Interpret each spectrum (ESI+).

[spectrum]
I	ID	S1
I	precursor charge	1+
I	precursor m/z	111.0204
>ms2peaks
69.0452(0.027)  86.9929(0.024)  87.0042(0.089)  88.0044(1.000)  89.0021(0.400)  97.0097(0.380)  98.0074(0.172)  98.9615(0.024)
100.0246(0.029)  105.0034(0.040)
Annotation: Not annotated. It comes off at 4.6 min.

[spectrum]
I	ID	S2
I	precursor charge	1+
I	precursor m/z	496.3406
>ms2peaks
60.0813(0.048)(C3H10N+)  86.0966(0.161)(C5H12N+)  104.1071(0.715)(C5H14NO+)  105.1105(0.038)  125.0000(0.055)(C2H6O4P+)  184.0735(1.000)(C5H15NO4P+)  185.0769(0.055)  496.3403(0.037)(C24H51NO7P+ (precursor))
Annotation: [M+H]+ of LPC 16:0, C24H50NO7P (rule-based lipid annotation). Branching and the place of the chain on the backbone are not determined. It comes off at 4.8 min.

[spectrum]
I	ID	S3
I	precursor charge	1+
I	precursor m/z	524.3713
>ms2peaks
60.0813(0.047)(C3H10N+)  62.0605(0.026)  86.0966(0.182)(C5H12N+)  104.1071(0.773)(C5H14NO+)  105.1105(0.041)  125.0000(0.064)(C2H6O4P+)  184.0735(1.000)(C5H15NO4P+)  185.0770(0.063)
385.2738(0.020)  524.3712(0.031)(C26H55NO7P+ (precursor))
Annotation: LPC 18:0, C26H54NO7P, [M+H]+; lysophosphatidylcholine by its class-specific fragments. It comes off at 4.9 min.

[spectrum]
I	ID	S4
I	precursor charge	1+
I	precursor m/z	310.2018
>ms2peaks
57.0704(0.259)(C4H9+)  81.0702(0.055)(C6H9+)  99.0805(0.054)(C6H11O+)  108.0445(0.067)  109.1014(0.050)(C8H13+)  116.9721(0.078)  121.1014(0.051)(C9H13+)  125.1075(0.205)
156.0114(0.161)  156.0771(0.172)  171.1131(0.097)  182.1417(0.083)  194.1175(0.056)(C11H16NO2+)  227.1758(0.354)  237.1125(0.180)(C13H17O4+ (loss of C4H11N))  265.1802(0.065)(C16H25O3+ (loss of CH3NO))
293.1751(1.000)(C17H25O4+ (loss of NH3))  294.1787(0.181)
Annotation: C17H28NO4+; most likely C17H24O4 as [M+NH4]+. No structure assigned. It comes off at 4.5 min.

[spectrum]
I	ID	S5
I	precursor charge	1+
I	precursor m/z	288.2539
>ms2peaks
57.0704(0.042)(C4H9+)  70.0656(0.079)(C4H8N+)  81.0701(0.034)(C6H9+)  83.0857(0.026)(C6H11+)  88.0758(0.510)(C4H10NO+)  95.0857(0.041)(C7H11+)  99.0441(0.032)  105.0337(0.061)
106.0864(1.000)(C4H12NO2+)  107.0897(0.045)  109.1013(0.032)(C8H13+)  115.0391(0.049)  119.0855(0.027)  171.1018(0.030)  219.8984(0.037)  227.2007(0.198)(C14H27O2+ (loss of C2H7NO))
237.9086(0.082)  288.2542(0.111)(C16H34NO3+ (precursor))
Annotation: Level 3: C16H33NO3 | [M+H]+ | Lauryl diethanolamide or isomer | CCCCCCCCCCCC(=O)N(CCO)CCO The spectrum does not place double bonds or branches. Belongs to Lipids and lipid-like molecules > Fatty Acyls. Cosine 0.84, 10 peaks. It comes off at 4.6 min.

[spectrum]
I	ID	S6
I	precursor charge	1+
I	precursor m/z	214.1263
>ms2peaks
57.0704(0.266)(C4H9+)  67.0546(0.026)  71.0859(0.162)(C5H11+)  73.0400(0.032)  81.0702(0.045)(C6H9+)  83.0855(0.029)  95.0856(0.070)(C7H11+)  99.0440(0.029)
100.1122(0.036)  102.0010(1.000)(C3H4NOS+)  103.0045(0.028)  109.1013(0.045)(C8H13+)  121.1013(0.045)(C9H13+ (loss of C2H7NOS))  128.9509(0.025)  137.1327(0.032)  149.9613(0.042)
172.9778(0.024)  214.1263(0.411)(C11H20NOS+ (precursor))
Annotation: C11H19NOS, seen as [M+H]+; assigned to Octhilinone, CCCCCCCCn1sccc1=O. It comes off at 4.4 min.
Possible structures for C11H19NOS [M+H]+ (probability): Octhilinone, CCCCCCCCn1sccc1=O (0.92); not listed (0.08)

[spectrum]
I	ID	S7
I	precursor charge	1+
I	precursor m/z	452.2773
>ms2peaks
55.0548(0.060)(C4H7+)  57.0341(0.053)(C3H5O+)  57.0704(0.091)(C4H9+)  67.0547(0.069)(C5H7+)  69.0703(0.140)(C5H9+)  71.0859(0.056)(C5H11+)  81.0702(0.115)(C6H9+)  83.0857(0.114)(C6H11+)
93.0701(0.046)(C7H9+)  95.0856(0.127)(C7H11+)  97.1014(0.084)(C7H13+)  109.1014(0.045)(C8H13+)  121.1013(0.098)(C9H13+)  123.1169(0.044)(C9H15+)  135.1169(0.085)(C10H15+)  311.2584(1.000)(C19H35O3+)
312.2618(0.219)  313.2747(0.143)(C19H37O3+)
Annotation: Level 3: LPE 16:1 | C21H42NO7P | [M+H]+. It comes off at 4.6 min.

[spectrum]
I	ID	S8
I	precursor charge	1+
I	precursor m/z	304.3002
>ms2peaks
57.0704(0.014)  58.0656(0.182)(C3H8N+)  91.0543(0.584)(C7H7+)  92.0577(0.044)  208.8831(0.056)  212.2374(0.296)(C14H30N+ (loss of C7H8))  213.2409(0.041)  226.8939(0.046)
280.8678(0.020)  304.3001(1.000)(C21H38N+ (precursor))
Annotation: [M]+ of C21H38N: Benzododecinium, CCCCCCCCCCCC[N+](C)(C)Cc1ccccc1, or an isomer much like it. Likely class: Benzene and substituted derivatives. It comes off at 4.9 min.
Possible structures for C21H38N [M]+ (probability): Benzododecinium, CCCCCCCCCCCC[N+](C)(C)Cc1ccccc1 (0.95); not listed (0.05)

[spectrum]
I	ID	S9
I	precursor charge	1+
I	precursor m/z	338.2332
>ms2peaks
57.0705(0.051)(C4H9+)  81.0701(0.058)(C6H9+)  89.0598(0.049)  91.0544(0.053)(C7H7+)  93.0700(0.039)  95.0855(0.052)(C7H11+)  107.0857(0.055)(C8H11+)  119.0858(0.138)(C9H11+)
133.0650(1.000)(C9H9O+)  134.0683(0.066)  143.0857(0.045)(C11H11+)  145.1013(0.295)(C11H13+)  156.0936(0.109)(C12H12+•)  171.1170(0.382)(C13H15+)  189.1273(0.071)(C13H17O+)  237.1124(0.059)(C13H17O4+)
293.1749(0.394)(C17H25O4+ (loss of C2H7N))  294.1779(0.075)
Annotation: C19H32NO4+; most likely C19H28O4 as [M+NH4]+. No structure assigned. It comes off at 4.7 min.

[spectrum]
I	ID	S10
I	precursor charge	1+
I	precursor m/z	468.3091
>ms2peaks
60.0813(0.031)  86.0966(0.111)(C5H12N+)  104.1071(0.122)(C5H14NO+)  125.0000(0.048)(C2H6O4P+)  184.0735(1.000)(C5H15NO4P+)  185.0770(0.051)
Annotation: Fragments are those of a lysophosphatidylcholine. Mass fits LPC 14:0, C22H46NO7P, as [M+H]+. Branching and the place of the chain on the backbone are not determined. It comes off at 4.5 min.

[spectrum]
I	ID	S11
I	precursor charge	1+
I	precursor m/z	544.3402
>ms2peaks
60.0813(0.050)(C3H10N+)  86.0966(0.175)(C5H12N+)  89.0599(0.024)  104.1071(0.669)(C5H14NO+)  105.0701(0.021)  105.1105(0.029)  119.0858(0.020)  125.0000(0.086)(C2H6O4P+)
184.0735(1.000)(C5H15NO4P+)  185.0767(0.052)  285.2431(0.027)
Annotation: [M+H]+ of LPC 20:4, C28H50NO7P (rule-based lipid annotation). It comes off at 4.9 min.

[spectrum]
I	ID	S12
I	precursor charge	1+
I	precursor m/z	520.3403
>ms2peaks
60.0813(0.044)(C3H10N+)  86.0966(0.158)(C5H12N+)  104.1071(0.375)(C5H14NO+)  105.1105(0.021)  125.0000(0.055)(C2H6O4P+)  184.0735(1.000)(C5H15NO4P+)  185.0769(0.041)  337.2740(0.040)
Annotation: LPC 18:2, C26H50NO7P, [M+H]+; lysophosphatidylcholine by its class-specific fragments. It comes off at 4.9 min.

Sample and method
Organism or sample type: Mus musculus
Mass spectrometer: Q Exactive
Method: C18 positive mode DDA Q Exactive
Data set: Maternal Infant Mouse Antibiotics
